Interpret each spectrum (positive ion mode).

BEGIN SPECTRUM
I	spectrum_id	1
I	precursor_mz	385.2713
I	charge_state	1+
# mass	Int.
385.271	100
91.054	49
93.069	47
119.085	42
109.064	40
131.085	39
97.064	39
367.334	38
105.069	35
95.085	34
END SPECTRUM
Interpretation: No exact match. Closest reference: FA 22:6 ([M+H]+ 329.2475), shifted by +56.0262 (+C3H4O). Formula C25H36O3, [M+H]+. The scaffold is a hypothesis. Retention time: 10.5 min.
Annotated peaks: m/z 385.271 C25H37O3+ precursor | m/z 131.085 C10H11+ | m/z 119.085 C9H11+ | m/z 105.069 C8H9+ | m/z 95.085 C7H11+ | m/z 93.069 C7H9+ | m/z 91.054 C7H7+

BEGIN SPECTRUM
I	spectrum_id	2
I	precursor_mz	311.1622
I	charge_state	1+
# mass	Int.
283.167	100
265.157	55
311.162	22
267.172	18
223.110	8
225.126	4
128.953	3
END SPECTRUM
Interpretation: Ion formula C20H23O3+; adduct and structure open. Retention time: 10.7 min.
Annotated peaks: m/z 311.162 C20H23O3+ precursor | m/z 283.167 C19H23O2+ | m/z 267.172 C19H23O+ | m/z 265.157 C19H21O+ | m/z 225.126 C16H17O+ | m/z 223.110 C16H15O+

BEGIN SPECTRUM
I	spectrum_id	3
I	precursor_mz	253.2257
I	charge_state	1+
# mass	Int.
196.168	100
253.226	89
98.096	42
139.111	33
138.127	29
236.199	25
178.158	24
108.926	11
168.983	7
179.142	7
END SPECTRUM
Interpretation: Ion formula C15H29N2O+; adduct and structure open. Retention time: 11.3 min.
Annotated peaks: m/z 253.226 C15H29N2O+ precursor | m/z 236.199 C15H26NO+ | m/z 196.168 C12H22NO+ | m/z 179.142 C12H19O+ | m/z 178.158 C12H20N+ | m/z 139.111 C9H15O+ | m/z 138.127 C9H16N+ | m/z 98.096 C6H12N+

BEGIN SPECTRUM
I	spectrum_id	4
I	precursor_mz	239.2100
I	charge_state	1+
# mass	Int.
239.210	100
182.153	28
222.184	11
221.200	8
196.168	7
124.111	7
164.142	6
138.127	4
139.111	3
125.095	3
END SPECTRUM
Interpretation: Likely formula C14H26N2O ([M+H]+, ion C14H27N2O+). Retention time: 11.4 min.
Annotated peaks: m/z 239.210 C14H27N2O+ precursor | m/z 222.184 C14H24NO+ | m/z 221.200 C14H25N2+ | m/z 196.168 C12H22NO+ | m/z 182.153 C11H20NO+ | m/z 164.142 C11H18N+ | m/z 139.111 C9H15O+ | m/z 138.127 C9H16N+ | m/z 125.095 C8H13O+ | m/z 124.111 C8H14N+

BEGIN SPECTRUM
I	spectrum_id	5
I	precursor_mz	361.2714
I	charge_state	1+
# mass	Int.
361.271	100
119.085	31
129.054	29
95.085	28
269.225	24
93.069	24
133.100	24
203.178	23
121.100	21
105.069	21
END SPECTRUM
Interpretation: Precursor ion composition C23H37O3+; no structure assigned. Retention time: 11.5 min.
Annotated peaks: m/z 361.271 C23H37O3+ precursor | m/z 269.225 C20H29+ | m/z 203.178 C15H23+ | m/z 133.100 C10H13+ | m/z 129.054 C6H9O3+ | m/z 121.100 C9H13+ | m/z 119.085 C9H11+ | m/z 105.069 C8H9+ | m/z 95.085 C7H11+ | m/z 93.069 C7H9+

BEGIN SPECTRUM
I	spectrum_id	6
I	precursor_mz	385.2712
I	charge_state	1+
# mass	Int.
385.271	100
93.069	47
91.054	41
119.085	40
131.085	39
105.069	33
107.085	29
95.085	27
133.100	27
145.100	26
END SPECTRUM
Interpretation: Ion formula C25H37O3+; adduct and structure open. Retention time: 11.9 min.
Annotated peaks: m/z 385.271 C25H37O3+ precursor | m/z 145.100 C11H13+ | m/z 133.100 C10H13+ | m/z 131.085 C10H11+ | m/z 119.085 C9H11+ | m/z 107.085 C8H11+ | m/z 105.069 C8H9+ | m/z 95.085 C7H11+ | m/z 93.069 C7H9+ | m/z 91.054 C7H7+

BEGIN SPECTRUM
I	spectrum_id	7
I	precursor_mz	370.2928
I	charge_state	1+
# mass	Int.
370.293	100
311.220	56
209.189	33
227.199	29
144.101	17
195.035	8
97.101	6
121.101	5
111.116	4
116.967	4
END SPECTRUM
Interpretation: Ion formula C21H40NO4+; adduct and structure open. Class: Fatty Acyls. Retention time: 12.2 min.
Annotated peaks: m/z 370.293 C21H40NO4+ precursor | m/z 311.220 C18H31O4+ | m/z 227.199 C14H27O2+ | m/z 209.189 C14H25O+ | m/z 144.101 C7H14NO2+ | m/z 121.101 C9H13+ | m/z 111.116 C8H15+ | m/z 97.101 C7H13+

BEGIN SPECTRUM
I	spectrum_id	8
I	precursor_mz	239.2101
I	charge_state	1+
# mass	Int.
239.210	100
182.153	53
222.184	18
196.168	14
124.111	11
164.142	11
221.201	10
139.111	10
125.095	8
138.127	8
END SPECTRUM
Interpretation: Likely formula C14H26N2O ([M+H]+, ion C14H27N2O+). Retention time: 12.5 min.
Annotated peaks: m/z 239.210 C14H27N2O+ precursor | m/z 222.184 C14H24NO+ | m/z 221.201 C14H25N2+ | m/z 196.168 C12H22NO+ | m/z 182.153 C11H20NO+ | m/z 164.142 C11H18N+ | m/z 139.111 C9H15O+ | m/z 138.127 C9H16N+ | m/z 125.095 C8H13O+ | m/z 124.111 C8H14N+

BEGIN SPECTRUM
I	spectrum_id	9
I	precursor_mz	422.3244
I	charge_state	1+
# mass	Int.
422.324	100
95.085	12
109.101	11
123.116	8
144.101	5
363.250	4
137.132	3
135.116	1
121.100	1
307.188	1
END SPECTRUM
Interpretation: Ion formula C25H44NO4+; adduct and structure open. Class: Fatty Acyls. Retention time: 13.0 min.
Annotated peaks: m/z 422.324 C25H44NO4+ precursor | m/z 363.250 C22H35O4+ | m/z 307.188 C18H27O4+ | m/z 144.101 C7H14NO2+ | m/z 137.132 C10H17+ | m/z 135.116 C10H15+ | m/z 123.116 C9H15+ | m/z 121.100 C9H13+ | m/z 109.101 C8H13+ | m/z 95.085 C7H11+

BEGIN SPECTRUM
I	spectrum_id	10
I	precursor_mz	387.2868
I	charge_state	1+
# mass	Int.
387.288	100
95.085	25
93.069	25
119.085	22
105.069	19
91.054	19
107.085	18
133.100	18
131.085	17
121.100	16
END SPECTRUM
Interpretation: Ion formula C25H39O3+; adduct and structure open. Retention time: 13.2 min.
Annotated peaks: m/z 387.288 C25H39O3+ precursor | m/z 133.100 C10H13+ | m/z 131.085 C10H11+ | m/z 121.100 C9H13+ | m/z 119.085 C9H11+ | m/z 107.085 C8H11+ | m/z 105.069 C8H9+ | m/z 95.085 C7H11+ | m/z 93.069 C7H9+ | m/z 91.054 C7H7+

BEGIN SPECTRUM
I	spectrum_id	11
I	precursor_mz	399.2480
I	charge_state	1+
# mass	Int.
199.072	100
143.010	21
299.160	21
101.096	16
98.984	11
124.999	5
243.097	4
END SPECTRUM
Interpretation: Level 2: Tri(butoxyethyl)phosphate | C18H39O7P | [M+H]+ | CCCCOCCOP(=O)(OCCOCCCC)OCCOCCCC. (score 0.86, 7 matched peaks). Retention time: 13.5 min.
Annotated peaks: m/z 299.160 C12H28O6P+ from *OP(=O)(OCCOCCCC)OCCOCCCC | m/z 243.097 C8H20O6P+ | m/z 199.072 C6H16O5P+ | m/z 143.010 C2H8O5P+ | m/z 124.999 C2H6O4P+ | m/z 101.096 C6H13O+ from *CCOCCCC | m/z 98.984 H4O4P+

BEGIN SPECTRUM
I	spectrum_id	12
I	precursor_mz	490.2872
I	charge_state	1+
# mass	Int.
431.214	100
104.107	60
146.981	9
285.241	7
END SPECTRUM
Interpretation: LPC 14:0, C22H46NO7P, [M+Na]+ (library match). The spectrum gives chain length, not branching or attachment site. Retention time: 13.6 min.
Annotated peaks: m/z 431.214 C19H37NaO7P+ | m/z 285.241 C17H33O3+ | m/z 146.981 C2H5NaO4P+ | m/z 104.107 C5H14NO+

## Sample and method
Source: Mus musculus
Preparation in this study: Modified Folch chloroform-methanol-water extraction; lipid layer in methanol; nanoUPLC HSS T3 column, 90 min gradient; Velos Orbitrap, HCD and CID, positive mode.
Strain: C57BL/6J
Method: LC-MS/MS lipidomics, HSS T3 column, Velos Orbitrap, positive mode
Material: lung
Project: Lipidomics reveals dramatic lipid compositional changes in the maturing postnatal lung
